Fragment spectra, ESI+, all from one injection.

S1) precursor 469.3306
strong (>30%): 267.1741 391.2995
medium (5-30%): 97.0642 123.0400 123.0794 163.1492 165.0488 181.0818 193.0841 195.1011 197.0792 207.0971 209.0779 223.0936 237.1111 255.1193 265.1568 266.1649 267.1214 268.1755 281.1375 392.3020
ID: Fragment formulas: 391.2995 C28H39O+, 267.1741 C19H23O+, 265.1568 C19H21O+, 237.1111 C13H17O4+, 197.0792 C10H13O4+, 195.1011 C11H15O3+. Composition C30H45O4+; not identified further. Retention time: 6.5 min.

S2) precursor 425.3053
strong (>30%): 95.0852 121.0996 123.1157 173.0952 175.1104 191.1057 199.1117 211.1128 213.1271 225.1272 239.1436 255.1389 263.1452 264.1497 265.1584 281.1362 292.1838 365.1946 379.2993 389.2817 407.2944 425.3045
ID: Composition C28H41O3+; not identified further. Retention time: 5.7 min.

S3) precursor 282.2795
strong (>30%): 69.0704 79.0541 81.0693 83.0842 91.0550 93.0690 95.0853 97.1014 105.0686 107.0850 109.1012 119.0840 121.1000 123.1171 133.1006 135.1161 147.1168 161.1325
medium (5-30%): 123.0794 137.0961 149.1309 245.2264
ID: Assigned ions: 133.1006 C10H13+, 109.1012 C8H13+, 95.0853 C7H11+. Composition C18H36NO+; not identified further. Retention time: 6.0 min.

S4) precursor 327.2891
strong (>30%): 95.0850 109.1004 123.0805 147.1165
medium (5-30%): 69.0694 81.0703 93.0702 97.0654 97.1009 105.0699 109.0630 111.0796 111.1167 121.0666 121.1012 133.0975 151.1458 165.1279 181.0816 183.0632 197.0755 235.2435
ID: Fragments: 147.1165 C11H15+, 123.0805 C8H11O+, 109.1004 C8H13+, 97.1009 C7H13+, 95.0850 C7H11+, 81.0703 C6H9+. Composition C20H39O3+; not identified further. Retention time: 6.2 min.

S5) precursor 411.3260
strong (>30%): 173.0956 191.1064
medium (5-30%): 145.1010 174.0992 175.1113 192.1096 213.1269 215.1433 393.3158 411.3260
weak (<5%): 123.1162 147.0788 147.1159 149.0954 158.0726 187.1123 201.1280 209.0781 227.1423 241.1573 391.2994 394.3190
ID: Fragments: 191.1064 C12H15O2+, 175.1113 C12H15O+, 173.0956 C12H13O+, 145.1010 C11H13+. Composition C28H43O2+; not identified further. Class: Steroids and steroid derivatives. Retention time: 6.3 min.

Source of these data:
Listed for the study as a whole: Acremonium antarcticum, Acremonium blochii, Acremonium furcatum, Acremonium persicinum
Mass spectrometer: impact HD
Preparation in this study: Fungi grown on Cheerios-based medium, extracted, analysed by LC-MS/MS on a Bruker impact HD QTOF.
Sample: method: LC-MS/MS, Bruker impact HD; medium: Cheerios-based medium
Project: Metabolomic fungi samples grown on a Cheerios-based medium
Tags: Metabolomic, fungi, Microbes, Cheerios
Repository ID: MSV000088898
